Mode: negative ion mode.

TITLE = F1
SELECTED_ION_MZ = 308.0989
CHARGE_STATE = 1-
87.008;100 <C3H3O3->
61.988;25
98.061;14 <C5H8NO->
149.981;11
149.989;10
63.992;10
170.046;10 <C7H8NO4->
128.035;7 <C5H6NO3->
150.006;6
149.998;6
175.014;6
149.974;5
149.965;5
//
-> The ion is C11H18NO9-. Class: Organooxygen compounds. Confidence 1.00. RT = 2.4 min Collision energy 35.

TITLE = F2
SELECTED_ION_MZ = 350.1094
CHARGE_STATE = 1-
87.008;100 <C3H3O3->
98.061;12 <C5H8NO->
170.046;9 <C7H8NO4->
100.040;2
61.988;1
71.050;1
//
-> Ion C13H20NO10-, likely [M-H]- of C13H21NO10; structure open. Class: Organooxygen compounds. Confidence 0.96. RT = 2.4 min Collision energy 35.
Ranked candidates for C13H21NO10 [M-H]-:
N-Acetyl-9-O-acetylneuraminic acid, CC(=O)NC1C(O)CC(O)(C(=O)O)OC1C(O)C(O)COC(C)=O: 0.47
7-O-Acetyl-N-acetylneuraminic acid, CC(=O)NC1C(O)CC(O)(C(=O)O)OC1C(OC(C)=O)C(O)CO: 0.10
CC(=O)NC(C(O)CC(=O)C(=O)O)C(O)C(O)C(O)COC(C)=O: 0.05
CC(=O)NC1C(O)CC(O)(C(=O)O)OC1C(O)C(CO)OC(C)=O: 0.04
CC(=O)NC1C(OC(C)=O)CC(O)(C(=O)O)OC1C(O)C(O)CO: 0.03
none of these: 0.31

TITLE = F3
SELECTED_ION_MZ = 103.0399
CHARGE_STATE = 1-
59.014;100 <C2H3O2- (C2H4O lost)>
103.040;17 <C4H7O3- precursor>
57.034;11 <C3H5O- (CH2O2 lost)>
51.012;6
51.018;5
55.997;5
53.069;5
//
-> The ion is C4H7O3-. Confidence 0.99. RT = 2.4 min Collision energy 35.

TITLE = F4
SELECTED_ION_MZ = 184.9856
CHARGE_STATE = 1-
78.959;100 <O3P->
96.969;70 <H2O4P- (C3H4O3 lost)>
116.928;35
73.029;11 <C3H5O2->
99.926;8
117.019;8
57.975;3
59.911;2
94.030;2
56.996;2
//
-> Ion C3H6O7P-, likely [M-H]- of C3H7O7P; structure open. Confidence 0.99. RT = 2.4 min Collision energy 35.
Ranked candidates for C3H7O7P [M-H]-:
2-phosphoglyceric acid, O=C(O)C(CO)OP(=O)(O)O: 0.34
3-phosphoglyceric acid, O=C(O)C(O)COP(=O)(O)O: 0.30
phosphono 2,3-dihydroxypropanoate, O=C(OP(=O)(O)O)C(O)CO: 0.04
none of these: 0.32

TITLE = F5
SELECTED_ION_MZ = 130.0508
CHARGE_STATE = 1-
88.040;100 <C3H6NO2- (C2H2O lost)>
61.988;68
130.051;6 <C5H8NO3- precursor>
84.042;3
//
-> The ion is C5H8NO3-. Confidence 0.92. RT = 2.4 min Collision energy 35.

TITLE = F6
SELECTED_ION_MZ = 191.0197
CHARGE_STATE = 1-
111.008;100 <C5H3O3- (CH4O4 lost)>
102.948;67
87.009;56 <C3H3O3->
85.029;35 <C4H5O2->
58.959;27
57.034;12 <C3H5O->
56.943;8
162.893;8
67.019;7 <C4H3O->
61.988;6
72.044;6
129.020;6 <C5H5O4- (CH2O3 lost)>
146.938;6
//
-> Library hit: Citric acid; C6H8O7; [M-H]-; O=C(O)CC(O)(CC(=O)O)C(=O)O. Class: Organic acids and derivatives > Carboxylic acids and derivatives. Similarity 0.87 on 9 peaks. RT = 2.4 min Collision energy 35.

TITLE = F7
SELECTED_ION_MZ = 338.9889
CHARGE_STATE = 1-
96.969;100 <H2O4P->
78.959;45 <O3P->
241.012;8 <C6H10O8P- (H3PO4 lost)>
158.925;6
338.988;5 <C6H13O12P2- precursor>
176.936;4
138.980;3
150.980;2
223.002;1
87.045;1
168.991;1
//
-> Ion C6H13O12P2-, likely [M-H]- of C6H14O12P2; structure open. Class: Organooxygen compounds. Confidence 0.99. RT = 2.4 min Collision energy 35.
Ranked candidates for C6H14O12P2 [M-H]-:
Fosfructose, O=P(O)(O)OCC1OC(O)(COP(=O)(O)O)C(O)C1O: 0.30
1,6-di-O-phosphono-fructose, O=C(COP(=O)(O)O)C(O)C(O)C(O)COP(=O)(O)O: 0.14
Fructose 2,6-bisphosphate, O=P(O)(O)OCC1OC(CO)(OP(=O)(O)O)C(O)C1O: 0.13
none of these: 0.43

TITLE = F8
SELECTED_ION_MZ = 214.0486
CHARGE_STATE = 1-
61.988;100
78.959;73 <O3P->
151.026;34
140.012;18 <C2H7NO4P- (C3H6O2 lost)>
108.020;12
214.048;10 <C5H13NO6P- precursor>
152.996;5 <C3H6O5P- (C2H7NO lost)>
151.887;5
167.062;3
60.051;3
101.110;3
57.908;3
//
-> The ion is C5H13NO6P-. Class: Glycerophospholipids. Confidence 0.98. RT = 2.4 min Collision energy 35.

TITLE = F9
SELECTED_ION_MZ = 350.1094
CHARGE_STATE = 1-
87.008;100 <C3H3O3->
98.061;14 <C5H8NO->
170.046;10 <C7H8NO4->
100.040;3
61.988;2
73.029;1
//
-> Ion C13H20NO10-, likely [M-H]- of C13H21NO10; structure open. Class: Organooxygen compounds. Confidence 0.96. RT = 2.4 min Collision energy 35.
Ranked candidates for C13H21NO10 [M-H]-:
N-Acetyl-9-O-acetylneuraminic acid, CC(=O)NC1C(O)CC(O)(C(=O)O)OC1C(O)C(O)COC(C)=O: 0.47
7-O-Acetyl-N-acetylneuraminic acid, CC(=O)NC1C(O)CC(O)(C(=O)O)OC1C(OC(C)=O)C(O)CO: 0.10
CC(=O)NC(C(O)CC(=O)C(=O)O)C(O)C(O)C(O)COC(C)=O: 0.05
CC(=O)NC1C(O)CC(O)(C(=O)O)OC1C(O)C(CO)OC(C)=O: 0.04
CC(=O)NC1C(OC(C)=O)CC(O)(C(=O)O)OC1C(O)C(O)CO: 0.03
none of these: 0.31

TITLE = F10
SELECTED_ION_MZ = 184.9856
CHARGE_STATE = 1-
78.959;100 <O3P->
96.969;71 <H2O4P- (C3H4O3 lost)>
116.928;33
73.029;7 <C3H5O2->
117.019;5
99.926;4
157.125;2
159.036;2
119.876;2
97.045;2
//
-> Ion C3H6O7P-, likely [M-H]- of C3H7O7P; structure open. Confidence 0.99. RT = 2.5 min Collision energy 35.
Ranked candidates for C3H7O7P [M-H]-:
2-phosphoglyceric acid, O=C(O)C(CO)OP(=O)(O)O: 0.34
3-phosphoglyceric acid, O=C(O)C(O)COP(=O)(O)O: 0.30
phosphono 2,3-dihydroxypropanoate, O=C(OP(=O)(O)O)C(O)CO: 0.04
none of these: 0.32

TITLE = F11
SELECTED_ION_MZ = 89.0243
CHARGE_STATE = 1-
89.024;100 <C3H5O3- precursor>
71.014;3 <C3H3O2- (H2O lost)>
87.009;2
60.993;1 <CHO3- (C2H4 lost)>
72.993;1 <C2HO3- (CH4 lost)>
51.910;1
//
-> Ion C3H5O3-, likely [M-H]- of C3H6O3; structure open. Confidence 0.81. RT = 2.5 min Collision energy 35.
Ranked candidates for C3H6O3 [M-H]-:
Dihydroxyacetone, O=C(CO)CO: 0.36
Lactic acid, CC(O)C(=O)O: 0.09
none of these: 0.55

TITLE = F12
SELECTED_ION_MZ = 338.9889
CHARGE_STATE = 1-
96.969;100 <H2O4P->
78.959;48 <O3P->
241.012;6 <C6H10O8P- (H3PO4 lost)>
338.989;6 <C6H13O12P2- precursor>
158.925;5
176.936;3
138.980;3
150.980;2
//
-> Ion C6H13O12P2-, likely [M-H]- of C6H14O12P2; structure open. Class: Organooxygen compounds. Confidence 0.99. RT = 2.5 min Collision energy 35.
Ranked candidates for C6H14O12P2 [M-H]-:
Fosfructose, O=P(O)(O)OCC1OC(O)(COP(=O)(O)O)C(O)C1O: 0.30
1,6-di-O-phosphono-fructose, O=C(COP(=O)(O)O)C(O)C(O)C(O)COP(=O)(O)O: 0.14
Fructose 2,6-bisphosphate, O=P(O)(O)OCC1OC(CO)(OP(=O)(O)O)C(O)C1O: 0.13
none of these: 0.43

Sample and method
Organism: Homo sapiens
Acquired on: Thermo Fusion Tribrid Orbitrap
Preparation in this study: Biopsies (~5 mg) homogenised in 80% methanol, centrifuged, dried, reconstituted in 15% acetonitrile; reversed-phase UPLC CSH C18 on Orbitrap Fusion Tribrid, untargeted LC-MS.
Clinical group: non-IBD control
Material: colon biopsy
Treatment: none (non-IBD control)
Sample: factor: Control; chromatography: Reversed phase; ACQUITY UPLC CSH C18 (100 x 1 mm, 1.7 um)
Dataset: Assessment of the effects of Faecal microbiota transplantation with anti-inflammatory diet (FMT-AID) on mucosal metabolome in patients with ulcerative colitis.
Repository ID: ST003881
